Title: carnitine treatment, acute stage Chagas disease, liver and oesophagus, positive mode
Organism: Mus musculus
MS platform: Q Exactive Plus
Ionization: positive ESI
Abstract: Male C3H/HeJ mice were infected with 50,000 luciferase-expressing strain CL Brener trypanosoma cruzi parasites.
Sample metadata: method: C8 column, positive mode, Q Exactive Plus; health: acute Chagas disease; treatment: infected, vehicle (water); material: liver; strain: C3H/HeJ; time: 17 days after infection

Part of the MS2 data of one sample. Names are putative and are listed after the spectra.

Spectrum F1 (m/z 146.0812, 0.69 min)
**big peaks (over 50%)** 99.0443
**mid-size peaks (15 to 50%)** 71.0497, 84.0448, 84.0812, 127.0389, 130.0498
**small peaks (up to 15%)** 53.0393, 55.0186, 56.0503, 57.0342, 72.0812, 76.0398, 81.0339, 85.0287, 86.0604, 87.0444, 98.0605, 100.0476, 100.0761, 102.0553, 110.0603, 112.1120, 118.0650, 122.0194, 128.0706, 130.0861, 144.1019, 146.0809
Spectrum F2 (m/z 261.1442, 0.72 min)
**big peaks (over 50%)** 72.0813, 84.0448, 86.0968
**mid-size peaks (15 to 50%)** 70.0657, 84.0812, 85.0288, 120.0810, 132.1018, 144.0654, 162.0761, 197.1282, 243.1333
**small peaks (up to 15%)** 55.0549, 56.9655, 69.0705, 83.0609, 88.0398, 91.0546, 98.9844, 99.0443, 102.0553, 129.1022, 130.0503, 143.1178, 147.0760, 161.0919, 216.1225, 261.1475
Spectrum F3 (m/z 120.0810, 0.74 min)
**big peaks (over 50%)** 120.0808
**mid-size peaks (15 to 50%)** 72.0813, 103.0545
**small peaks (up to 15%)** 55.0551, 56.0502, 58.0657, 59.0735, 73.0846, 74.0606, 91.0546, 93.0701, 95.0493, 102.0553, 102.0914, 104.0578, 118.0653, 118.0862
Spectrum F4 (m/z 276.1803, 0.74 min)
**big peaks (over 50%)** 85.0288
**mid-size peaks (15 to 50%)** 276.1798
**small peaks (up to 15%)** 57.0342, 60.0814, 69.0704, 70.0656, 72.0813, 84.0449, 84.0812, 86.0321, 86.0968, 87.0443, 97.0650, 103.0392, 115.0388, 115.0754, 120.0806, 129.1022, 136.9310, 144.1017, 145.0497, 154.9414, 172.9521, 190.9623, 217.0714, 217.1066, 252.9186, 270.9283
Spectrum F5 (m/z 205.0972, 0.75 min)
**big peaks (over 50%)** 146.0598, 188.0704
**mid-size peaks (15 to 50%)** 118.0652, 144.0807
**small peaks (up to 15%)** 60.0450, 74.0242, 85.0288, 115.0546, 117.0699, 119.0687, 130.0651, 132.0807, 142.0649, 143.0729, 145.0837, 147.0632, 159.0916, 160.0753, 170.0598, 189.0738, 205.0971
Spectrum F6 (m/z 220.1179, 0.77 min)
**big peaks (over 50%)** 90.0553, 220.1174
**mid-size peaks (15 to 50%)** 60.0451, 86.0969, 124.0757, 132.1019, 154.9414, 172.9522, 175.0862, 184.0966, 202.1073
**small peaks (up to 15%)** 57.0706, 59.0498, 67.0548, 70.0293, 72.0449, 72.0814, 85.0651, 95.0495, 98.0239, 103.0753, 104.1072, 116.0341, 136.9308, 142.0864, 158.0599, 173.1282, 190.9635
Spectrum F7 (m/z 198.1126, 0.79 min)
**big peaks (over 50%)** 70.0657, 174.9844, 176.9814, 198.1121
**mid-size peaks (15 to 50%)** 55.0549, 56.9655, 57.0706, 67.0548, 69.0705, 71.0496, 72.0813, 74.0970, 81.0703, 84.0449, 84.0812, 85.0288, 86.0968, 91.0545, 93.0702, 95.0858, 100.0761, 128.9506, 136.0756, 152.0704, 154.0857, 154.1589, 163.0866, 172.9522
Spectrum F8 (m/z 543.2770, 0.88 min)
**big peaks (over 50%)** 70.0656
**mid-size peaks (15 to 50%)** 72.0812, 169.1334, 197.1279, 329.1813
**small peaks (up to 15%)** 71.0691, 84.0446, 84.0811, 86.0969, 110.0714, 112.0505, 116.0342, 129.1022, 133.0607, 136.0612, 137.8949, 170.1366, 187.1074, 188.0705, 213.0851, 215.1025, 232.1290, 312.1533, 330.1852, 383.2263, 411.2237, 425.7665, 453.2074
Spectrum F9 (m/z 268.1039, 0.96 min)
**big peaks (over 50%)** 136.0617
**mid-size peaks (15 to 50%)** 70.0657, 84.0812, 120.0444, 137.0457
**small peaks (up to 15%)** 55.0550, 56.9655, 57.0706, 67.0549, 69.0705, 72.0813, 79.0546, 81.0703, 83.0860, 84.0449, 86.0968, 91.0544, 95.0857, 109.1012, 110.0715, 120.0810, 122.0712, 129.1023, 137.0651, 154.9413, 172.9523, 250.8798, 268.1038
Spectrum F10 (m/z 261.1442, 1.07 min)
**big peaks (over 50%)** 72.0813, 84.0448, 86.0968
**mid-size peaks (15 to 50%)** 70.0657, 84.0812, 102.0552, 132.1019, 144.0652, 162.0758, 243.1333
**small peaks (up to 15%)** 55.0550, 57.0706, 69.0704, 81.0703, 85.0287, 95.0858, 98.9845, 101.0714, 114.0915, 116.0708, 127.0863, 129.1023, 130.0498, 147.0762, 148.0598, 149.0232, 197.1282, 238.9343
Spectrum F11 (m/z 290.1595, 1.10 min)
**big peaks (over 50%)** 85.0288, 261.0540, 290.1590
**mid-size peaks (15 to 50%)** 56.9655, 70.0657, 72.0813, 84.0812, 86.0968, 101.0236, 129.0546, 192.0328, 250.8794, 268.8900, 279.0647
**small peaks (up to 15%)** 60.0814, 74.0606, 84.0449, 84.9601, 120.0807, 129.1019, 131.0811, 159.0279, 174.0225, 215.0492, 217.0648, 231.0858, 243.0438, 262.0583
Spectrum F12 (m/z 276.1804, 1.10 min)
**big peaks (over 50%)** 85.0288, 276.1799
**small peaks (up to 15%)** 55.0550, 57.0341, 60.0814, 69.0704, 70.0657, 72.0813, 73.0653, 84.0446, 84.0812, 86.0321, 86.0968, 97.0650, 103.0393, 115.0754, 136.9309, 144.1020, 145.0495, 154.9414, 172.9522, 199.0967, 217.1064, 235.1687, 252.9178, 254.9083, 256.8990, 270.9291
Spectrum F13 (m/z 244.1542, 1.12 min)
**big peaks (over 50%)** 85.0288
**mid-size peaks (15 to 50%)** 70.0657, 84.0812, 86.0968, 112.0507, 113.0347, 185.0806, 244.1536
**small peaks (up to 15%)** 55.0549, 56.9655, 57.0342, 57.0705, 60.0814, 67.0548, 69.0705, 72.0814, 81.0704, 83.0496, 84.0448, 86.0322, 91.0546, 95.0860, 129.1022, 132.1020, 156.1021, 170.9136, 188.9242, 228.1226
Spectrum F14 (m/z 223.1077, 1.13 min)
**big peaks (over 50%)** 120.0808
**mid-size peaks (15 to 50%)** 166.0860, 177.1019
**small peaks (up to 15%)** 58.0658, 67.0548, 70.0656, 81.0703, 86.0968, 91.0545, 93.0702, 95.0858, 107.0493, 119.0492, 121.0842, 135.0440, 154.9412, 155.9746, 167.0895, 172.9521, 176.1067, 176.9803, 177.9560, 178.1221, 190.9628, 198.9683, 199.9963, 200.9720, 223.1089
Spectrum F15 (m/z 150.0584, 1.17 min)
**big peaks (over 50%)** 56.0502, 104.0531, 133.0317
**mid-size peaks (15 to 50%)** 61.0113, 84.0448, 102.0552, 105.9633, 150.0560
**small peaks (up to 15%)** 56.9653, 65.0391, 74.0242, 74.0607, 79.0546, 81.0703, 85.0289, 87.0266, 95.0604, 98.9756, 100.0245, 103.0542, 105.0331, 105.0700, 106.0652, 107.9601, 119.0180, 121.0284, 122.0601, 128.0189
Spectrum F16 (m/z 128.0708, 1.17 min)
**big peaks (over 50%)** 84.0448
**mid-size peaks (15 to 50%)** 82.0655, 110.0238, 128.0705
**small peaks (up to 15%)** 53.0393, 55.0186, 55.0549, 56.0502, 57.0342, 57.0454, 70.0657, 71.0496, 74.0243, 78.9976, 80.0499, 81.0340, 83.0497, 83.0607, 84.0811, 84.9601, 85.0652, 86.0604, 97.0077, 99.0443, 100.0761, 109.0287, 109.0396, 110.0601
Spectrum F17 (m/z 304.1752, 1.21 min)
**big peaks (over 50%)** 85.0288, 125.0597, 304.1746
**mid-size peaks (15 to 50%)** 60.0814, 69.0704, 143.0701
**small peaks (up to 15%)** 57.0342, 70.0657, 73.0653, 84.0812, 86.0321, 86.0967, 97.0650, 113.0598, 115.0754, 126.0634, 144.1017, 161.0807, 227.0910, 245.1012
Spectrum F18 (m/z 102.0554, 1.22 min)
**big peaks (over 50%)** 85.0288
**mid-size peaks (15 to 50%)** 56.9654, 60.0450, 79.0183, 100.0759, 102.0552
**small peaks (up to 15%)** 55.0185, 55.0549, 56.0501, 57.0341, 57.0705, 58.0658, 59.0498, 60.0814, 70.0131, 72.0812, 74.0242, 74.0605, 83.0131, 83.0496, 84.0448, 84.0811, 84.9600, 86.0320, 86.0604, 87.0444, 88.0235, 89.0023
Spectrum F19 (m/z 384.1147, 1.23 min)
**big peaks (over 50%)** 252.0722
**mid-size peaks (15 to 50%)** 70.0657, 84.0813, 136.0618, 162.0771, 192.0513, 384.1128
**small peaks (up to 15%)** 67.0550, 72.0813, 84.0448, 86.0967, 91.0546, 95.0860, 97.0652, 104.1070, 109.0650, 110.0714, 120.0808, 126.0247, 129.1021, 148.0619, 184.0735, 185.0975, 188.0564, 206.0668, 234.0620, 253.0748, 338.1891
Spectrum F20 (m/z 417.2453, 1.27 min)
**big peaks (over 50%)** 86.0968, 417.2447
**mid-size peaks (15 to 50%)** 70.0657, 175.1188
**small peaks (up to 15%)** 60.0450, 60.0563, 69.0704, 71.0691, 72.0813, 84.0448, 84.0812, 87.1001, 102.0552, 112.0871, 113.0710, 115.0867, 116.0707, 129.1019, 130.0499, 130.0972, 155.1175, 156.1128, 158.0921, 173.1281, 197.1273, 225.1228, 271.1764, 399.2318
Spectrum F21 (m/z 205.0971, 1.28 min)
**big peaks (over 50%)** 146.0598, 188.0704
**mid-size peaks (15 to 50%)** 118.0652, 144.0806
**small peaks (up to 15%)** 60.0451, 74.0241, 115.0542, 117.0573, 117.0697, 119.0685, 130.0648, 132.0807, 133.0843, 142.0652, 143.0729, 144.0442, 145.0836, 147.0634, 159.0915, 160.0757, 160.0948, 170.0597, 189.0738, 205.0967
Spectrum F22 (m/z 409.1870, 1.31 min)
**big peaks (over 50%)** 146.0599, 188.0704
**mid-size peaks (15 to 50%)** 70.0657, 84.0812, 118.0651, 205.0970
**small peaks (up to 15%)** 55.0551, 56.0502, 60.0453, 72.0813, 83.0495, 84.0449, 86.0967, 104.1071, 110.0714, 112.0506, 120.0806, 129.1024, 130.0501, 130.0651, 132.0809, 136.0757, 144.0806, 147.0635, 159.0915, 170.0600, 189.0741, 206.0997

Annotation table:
F1 (146.0812): Composition C6H12NO3+; not identified further.
Peak assignments: m/z 53.0393 C4H5+ (C2H7NO3 lost); m/z 55.0186 C3H3O+ (C3H9NO2 lost); m/z 57.0342 C3H5O+ (C3H7NO2 lost); m/z 71.0497 C4H7O+ (C2H5NO2 lost); m/z 72.0812 C4H10N+ (C2H2O3 lost); m/z 81.0339 C5H5O+ (CH7NO2 lost); m/z 84.0448 C4H6NO+ (C2H6O2 lost); m/z 84.0812 C5H10N+ (CH2O3 lost); m/z 85.0287 C4H5O2+ (C2H7NO lost); m/z 99.0443 C5H7O2+ (CH5NO lost); m/z 102.0553 C4H8NO2+ (C2H4O lost); m/z 130.0498 C5H8NO3+ (CH4 lost); m/z 146.0809 C6H12NO3+ (precursor)
F2 (261.1442): C11H21N2O5+; most likely C11H20N2O5 as [M+H]+. No structure assigned. Class: Carboxylic acids and derivatives.
Peak assignments: m/z 55.0549 C4H7+; m/z 69.0705 C5H9+; m/z 70.0657 C4H8N+; m/z 72.0813 C4H10N+; m/z 83.0609 C4H7N2+; m/z 84.0448 C4H6NO+; m/z 84.0812 C5H10N+; m/z 85.0288 C4H5O2+; m/z 86.0968 C5H12N+; m/z 88.0398 C3H6NO2+; m/z 91.0546 C7H7+; m/z 99.0443 C5H7O2+; m/z 102.0553 C4H8NO2+; m/z 120.0810 C8H10N+; m/z 129.1022 C6H13N2O+; m/z 130.0503 C5H8NO3+; m/z 132.1018 C6H14NO2+; m/z 143.1178 C7H15N2O+; m/z 144.0654 C6H10NO3+; m/z 147.0760 C5H11N2O3+; m/z 161.0919 C6H13N2O3+; m/z 162.0761 C6H12NO4+ (C5H9NO lost); m/z 197.1282 C10H17N2O2+ (CH2O2 + H2O lost); m/z 216.1225 C10H18NO4+ (CH3NO lost); m/z 243.1333 C11H19N2O4+ (H2O lost); m/z 261.1475 C11H21N2O5+ (precursor)
Candidates for C11H20N2O5 [M+H]+, with the chance of each: glutamylisoleucine, CCC(C)C(NC(=O)C(N)CCC(=O)O)C(=O)O, p=0.10; Glu-Leu, CC(C)CC(NC(=O)C(N)CCC(=O)O)C(=O)O, p=0.07; other, p=0.83
F3 (120.0810): Composition C8H10N+; not identified further. May be an in-source fragment.
Peak assignments: m/z 56.0502 C3H6N+ (C5H4 lost); m/z 91.0546 C7H7+ (CH3N lost); m/z 93.0701 C7H9+ (HCN lost); m/z 103.0545 C8H7+ (NH3 lost); m/z 120.0808 C8H10N+ (precursor)
F4 (276.1803): CAR 6:0;O, C13H25NO5, [M+H]+; acylcarnitine by its class-specific fragments.
Peak assignments: m/z 60.0814 C3H10N+; m/z 69.0704 C5H9+; m/z 70.0656 C4H8N+; m/z 84.0812 C5H10N+; m/z 85.0288 C4H5O2+; m/z 86.0968 C5H12N+; m/z 103.0392 C4H7O3+; m/z 115.0754 C6H11O2+; m/z 276.1798 C13H26NO5+ (precursor)
F5 (205.0972): Tryptophan, C11H12N2O2, [M+H]+, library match (level 2). SMILES NC(Cc1c[nH]c2ccccc12)C(=O)O Ambiguous: O=C(O)CNCc1c[nH]c2ccccc12 fits too. Compound class: Indoles and derivatives.
Peak assignments: m/z 74.0242 C2H4NO2+; m/z 115.0546 C9H7+ (C2H6N2O2 lost); m/z 117.0699 C9H9+ (C2H4N2O2 lost); m/z 118.0652 C8H8N+ (C3H5NO2 lost); m/z 130.0651 C9H8N+ (C2H5NO2 lost); m/z 132.0807 C9H10N+ (C2H3NO2 lost); m/z 142.0649 C10H8N+ (CH5NO2 lost); m/z 144.0807 C10H10N+ (CH3NO2 lost); m/z 146.0598 C9H8NO+ (C2H5NO lost); m/z 159.0916 C10H11N2+ (CH2O2 lost); m/z 160.0753 C10H10NO+ (CH3NO lost); m/z 170.0598 C11H8NO+ (H2O + NH3 lost); m/z 188.0704 C11H10NO2+ (NH3 lost); m/z 205.0971 C11H13N2O2+ (precursor)
F6 (220.1179): Tentative: pantothenic acid (C9H17NO5, [M+H]+), O=C(O)CCNC(=O)C(O)C(C)(C)CO, or a close isomer. Compound class: Organic oxygen compounds > Organooxygen compounds.
Peak assignments: m/z 57.0706 C4H9+; m/z 59.0498 C3H7O+; m/z 67.0548 C5H7+; m/z 70.0293 C3H4NO+; m/z 72.0449 C3H6NO+; m/z 85.0651 C5H9O+; m/z 86.0969 C5H12N+; m/z 90.0553 C3H8NO2+; m/z 95.0495 C6H7O+; m/z 98.0239 C4H4NO2+; m/z 103.0753 C5H11O2+; m/z 116.0341 C4H6NO3+; m/z 124.0757 C7H10NO+ (C2H8O4 lost); m/z 142.0864 C7H12NO2+ (C2H6O3 lost); m/z 184.0966 C9H14NO3+ (2 H2O lost); m/z 202.1073 C9H16NO4+ (H2O lost); m/z 220.1174 C9H18NO5+ (precursor)
F7 (198.1126): Composition C10H16NO3+; not identified further.
Peak assignments: m/z 55.0549 C4H7+; m/z 57.0706 C4H9+; m/z 67.0548 C5H7+; m/z 69.0705 C5H9+; m/z 70.0657 C4H8N+; m/z 71.0496 C4H7O+; m/z 72.0813 C4H10N+; m/z 74.0970 C4H12N+; m/z 81.0703 C6H9+; m/z 84.0449 C4H6NO+; m/z 84.0812 C5H10N+; m/z 85.0288 C4H5O2+; m/z 86.0968 C5H12N+; m/z 91.0545 C7H7+; m/z 93.0702 C7H9+; m/z 95.0858 C7H11+; m/z 100.0761 C5H10NO+ (C5H6O2 lost); m/z 136.0756 C8H10NO+ (C2H6O2 lost); m/z 152.0704 C8H10NO2+ (C2H6O lost); m/z 154.0857 C8H12NO2+ (C2H4O lost); m/z 198.1121 C10H16NO3+ (precursor)
Candidates for C10H12O3 [M+NH4]+, with the chance of each: Coniferyl alcohol, COc1cc(C=CCO)ccc1O, p=0.11; other, p=0.89
F8 (543.2770): C23H39N6O9+; most likely C23H38N6O9 as [M+H]+. No structure assigned. Class: Polypeptides.
Peak assignments: m/z 70.0656 C4H8N+; m/z 72.0812 C4H10N+; m/z 84.0811 C5H10N+; m/z 86.0969 C5H12N+; m/z 110.0714 C5H8N3+; m/z 129.1022 C6H13N2O+; m/z 169.1334 C9H17N2O+; m/z 197.1279 C10H17N2O2+; m/z 411.2237 C19H31N4O6+
Candidates for C23H38N6O9 [M+H]+, with the chance of each: CC(C)C(N)C(=O)NC(CC(=O)O)C(=O)N1CCCC1C(=O)NC(C(=O)NC(CC(N)=O)C(=O)O)C(C)C (in silico), p=0.20; other, p=0.80
F9 (268.1039): Ion formula probably C10H14N5O4+.
Peak assignments: m/z 55.0550 C4H7+; m/z 57.0706 C4H9+; m/z 67.0549 C5H7+; m/z 69.0705 C5H9+; m/z 70.0657 C4H8N+; m/z 72.0813 C4H10N+; m/z 79.0546 C6H7+; m/z 81.0703 C6H9+; m/z 83.0860 C6H11+; m/z 84.0449 C4H6NO+; m/z 84.0812 C5H10N+; m/z 91.0544 C7H7+; m/z 95.0857 C7H11+; m/z 110.0715 C5H8N3+; m/z 120.0444 C7H6NO+; m/z 120.0810 C8H10N+; m/z 122.0712 C6H8N3+; m/z 136.0617 C5H6N5+; m/z 137.0457 C5H5N4O+; m/z 268.1038 C10H14N5O4+ (precursor)
F10 (261.1442): C11H21N2O5+; most likely C11H20N2O5 as [M+H]+. No structure assigned. Class: Carboxylic acids and derivatives.
Peak assignments: m/z 55.0550 C4H7+; m/z 57.0706 C4H9+; m/z 69.0704 C5H9+; m/z 70.0657 C4H8N+; m/z 72.0813 C4H10N+; m/z 81.0703 C6H9+; m/z 84.0448 C4H6NO+; m/z 84.0812 C5H10N+; m/z 85.0287 C4H5O2+; m/z 86.0968 C5H12N+; m/z 95.0858 C7H11+; m/z 101.0714 C4H9N2O+; m/z 102.0552 C4H8NO2+; m/z 114.0915 C6H12NO+; m/z 116.0708 C5H10NO2+; m/z 127.0863 C6H11N2O+; m/z 129.1023 C6H13N2O+; m/z 130.0498 C5H8NO3+; m/z 132.1019 C6H14NO2+; m/z 144.0652 C6H10NO3+; m/z 147.0762 C5H11N2O3+; m/z 148.0598 C5H10NO4+; m/z 162.0758 C6H12NO4+ (C5H9NO lost); m/z 197.1282 C10H17N2O2+ (CH2O2 + H2O lost); m/z 243.1333 C11H19N2O4+ (H2O lost)
Candidates for C11H20N2O5 [M+H]+, with the chance of each: glutamylisoleucine, CCC(C)C(NC(=O)C(N)CCC(=O)O)C(=O)O, p=0.10; Glu-Leu, CC(C)CC(NC(=O)C(N)CCC(=O)O)C(=O)O, p=0.07; other, p=0.83
F11 (290.1595): CAR 6:1;O2, C13H23NO6, [M+H]+; acylcarnitine by its class-specific fragments.
Peak assignments: m/z 60.0814 C3H10N+; m/z 70.0657 C4H8N+; m/z 72.0813 C4H10N+; m/z 74.0606 C3H8NO+; m/z 84.0449 C4H6NO+; m/z 84.0812 C5H10N+; m/z 85.0288 C4H5O2+; m/z 86.0968 C5H12N+; m/z 101.0236 C4H5O3+; m/z 120.0807 C8H10N+; m/z 129.0546 C6H9O3+; m/z 231.0858 C10H15O6+ (C3H9N lost); m/z 290.1590 C13H24NO6+ (precursor)
F12 (276.1804): [M+H]+ of CAR 6:0;O, C13H25NO5 (rule-based lipid annotation). Only the carbons, unsaturation and extra oxygens of the chain are known.
Peak assignments: m/z 60.0814 C3H10N+; m/z 69.0704 C5H9+; m/z 70.0657 C4H8N+; m/z 84.0812 C5H10N+; m/z 85.0288 C4H5O2+; m/z 86.0968 C5H12N+; m/z 103.0393 C4H7O3+; m/z 115.0754 C6H11O2+; m/z 145.0495 C6H9O4+; m/z 217.1064 C10H17O5+ (C3H9N lost); m/z 276.1799 C13H26NO5+ (precursor)
F13 (244.1542): CAR 5:1, C12H21NO4, [M+H]+; acylcarnitine by its class-specific fragments.
Peak assignments: m/z 55.0549 C4H7+; m/z 60.0814 C3H10N+; m/z 67.0548 C5H7+; m/z 69.0705 C5H9+; m/z 70.0657 C4H8N+; m/z 72.0814 C4H10N+; m/z 81.0704 C6H9+; m/z 83.0496 C5H7O+; m/z 84.0448 C4H6NO+; m/z 84.0812 C5H10N+; m/z 85.0288 C4H5O2+; m/z 86.0968 C5H12N+; m/z 95.0860 C7H11+; m/z 132.1020 C6H14NO2+; m/z 185.0806 C9H13O4+ (C3H9N lost); m/z 228.1226 C11H18NO4+ (CH4 lost); m/z 244.1536 C12H22NO4+ (precursor)
F14 (223.1077): [M+H]+ of C11H14N2O3. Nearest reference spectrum Glycyl-L-phenylalanine, NCC(=O)NC(Cc1ccccc1)C(=O)O; the fit is partial, so an isomer is as likely. Compound class: Organic acids and derivatives > Carboxylic acids and derivatives.
Peak assignments: m/z 58.0658 C3H8N+; m/z 70.0656 C4H8N+; m/z 86.0968 C5H12N+; m/z 91.0545 C7H7+; m/z 93.0702 C7H9+; m/z 107.0493 C7H7O+; m/z 119.0492 C8H7O+; m/z 120.0808 C8H10N+; m/z 135.0440 C8H7O2+ (C3H8N2O lost); m/z 166.0860 C9H12NO2+ (C2H3NO lost); m/z 177.1019 C10H13N2O+ (CH2O2 lost); m/z 223.1089 C11H15N2O3+ (precursor)
F15 (150.0584): Tentative: Methionine (C5H11NO2S, [M+H]+), CSCCC(N)C(=O)O, or a close isomer. Class: Carboxylic acids and derivatives.
Peak assignments: m/z 56.0502 C3H6N+ (C2H6O2S lost); m/z 61.0113 C2H5S+ (C3H7NO2 lost); m/z 74.0242 C2H4NO2+ (C3H8S lost); m/z 74.0607 C3H8NO+ (C2H4OS lost); m/z 84.0448 C4H6NO+ (CH6OS lost); m/z 85.0289 C4H5O2+ (CH7NS lost); m/z 87.0266 C4H7S+ (CH5NO2 lost); m/z 102.0552 C4H8NO2+ (CH4S lost); m/z 104.0531 C4H10NS+ (CH2O2 lost); m/z 133.0317 C5H9O2S+ (NH3 lost)
F16 (128.0708): Composition C6H10NO2+; not identified further.
Peak assignments: m/z 53.0393 C4H5+ (C2H5NO2 lost); m/z 55.0186 C3H3O+ (C3H7NO lost); m/z 55.0549 C4H7+ (C2H3NO2 lost); m/z 56.0502 C3H6N+ (C3H4O2 lost); m/z 57.0342 C3H5O+ (C3H5NO lost); m/z 71.0496 C4H7O+ (C2H3NO lost); m/z 81.0340 C5H5O+ (CH5NO lost); m/z 82.0655 C5H8N+ (CH2O2 lost); m/z 83.0497 C5H7O+ (CH3NO lost); m/z 84.0448 C4H6NO+ (C2H4O lost); m/z 84.0811 C5H10N+ (CO2 lost); m/z 99.0443 C5H7O2+ (CH3N lost); m/z 100.0761 C5H10NO+ (CO lost); m/z 110.0601 C6H8NO+ (H2O lost); m/z 128.0705 C6H10NO2+ (precursor)
F17 (304.1752): acylcarnitine; CAR 7:1;O2; C14H25NO6; [M+H]+.
Peak assignments: m/z 60.0814 C3H10N+; m/z 69.0704 C5H9+; m/z 70.0657 C4H8N+; m/z 73.0653 C4H9O+; m/z 85.0288 C4H5O2+; m/z 97.0650 C6H9O+; m/z 113.0598 C6H9O2+; m/z 115.0754 C6H11O2+; m/z 125.0597 C7H9O2+; m/z 143.0701 C7H11O3+; m/z 144.1017 C7H14NO2+; m/z 161.0807 C7H13O4+; m/z 227.0910 C11H15O5+ (C3H11NO lost); m/z 245.1012 C11H17O6+ (C3H9N lost); m/z 304.1746 C14H26NO6+ (precursor)
F18 (102.0554): Composition C4H8NO2+; not identified further. May be an in-source fragment.
Peak assignments: m/z 56.0501 C3H6N+ (CH2O2 lost); m/z 57.0341 C3H5O+ (CH3NO lost); m/z 58.0658 C3H8N+ (CO2 lost); m/z 60.0450 C2H6NO+ (C2H2O lost); m/z 74.0242 C2H4NO2+ (C2H4 lost); m/z 74.0605 C3H8NO+ (CO lost); m/z 84.0448 C4H6NO+ (H2O lost); m/z 85.0288 C4H5O2+ (NH3 lost); m/z 102.0552 C4H8NO2+ (precursor)
F19 (384.1147): [M+H]+ of C14H17N5O8. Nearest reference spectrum S-N6-succinyladenosine, O=C(O)CC(Nc1ncnc2c1ncn2C1OC(CO)C(O)C1O)C(=O)O; the fit is partial, so an isomer is as likely. (Purine nucleosides).
Peak assignments: m/z 136.0618 C5H6N5+; m/z 148.0619 C6H6N5+; m/z 384.1128 C14H18N5O8+ (precursor)
F20 (417.2453): C17H33N6O6+; most likely C17H32N6O6 as [M+H]+. No structure assigned. Class: Polypeptides.
Peak assignments: m/z 60.0450 C2H6NO+; m/z 69.0704 C5H9+; m/z 70.0657 C4H8N+; m/z 72.0813 C4H10N+; m/z 84.0812 C5H10N+; m/z 86.0968 C5H12N+; m/z 112.0871 C5H10N3+; m/z 115.0867 C5H11N2O+; m/z 116.0707 C5H10NO2+; m/z 156.1128 C7H14N3O+; m/z 158.0921 C6H12N3O2+; m/z 175.1188 C6H15N4O2+; m/z 271.1764 C12H23N4O3+; m/z 417.2447 C17H33N6O6+ (precursor)
F21 (205.0971): Neutral formula C11H12N2O2 ([M+H]+); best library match Tryptophan, SMILES NC(Cc1c[nH]c2ccccc12)C(=O)O. Alternative with the same formula: O=C(O)CNCc1c[nH]c2ccccc12. (Organoheterocyclic compounds / Indoles and derivatives).
Peak assignments: m/z 74.0241 C2H4NO2+; m/z 115.0542 C9H7+ (C2H6N2O2 lost); m/z 117.0697 C9H9+ (C2H4N2O2 lost); m/z 118.0652 C8H8N+ (C3H5NO2 lost); m/z 130.0648 C9H8N+ (C2H5NO2 lost); m/z 132.0807 C9H10N+ (C2H3NO2 lost); m/z 142.0652 C10H8N+ (CH5NO2 lost); m/z 144.0806 C10H10N+ (CH3NO2 lost); m/z 146.0598 C9H8NO+ (C2H5NO lost); m/z 159.0915 C10H11N2+ (CH2O2 lost); m/z 160.0757 C10H10NO+ (CH3NO lost); m/z 170.0597 C11H8NO+ (H2O + NH3 lost); m/z 188.0704 C11H10NO2+ (NH3 lost); m/z 205.0967 C11H13N2O2+ (precursor)
F22 (409.1870): Composition C22H25N4O4+; not identified further. Class: Indoles and derivatives.
Peak assignments: m/z 70.0657 C4H8N+; m/z 72.0813 C4H10N+; m/z 84.0449 C4H6NO+; m/z 84.0812 C5H10N+; m/z 86.0967 C5H12N+; m/z 110.0714 C5H8N3+; m/z 112.0506 C4H6N3O+; m/z 118.0651 C8H8N+; m/z 120.0806 C8H10N+; m/z 129.1024 C6H13N2O+; m/z 132.0809 C9H10N+; m/z 144.0806 C10H10N+; m/z 146.0599 C9H8NO+; m/z 159.0915 C10H11N2+; m/z 188.0704 C11H10NO2+; m/z 205.0970 C11H13N2O2+
Candidates for C11H12N2O2 [2M+H]+, with the chance of each: Tryptophan, NC(Cc1c[nH]c2ccccc12)C(=O)O, p=0.30; other, p=0.70
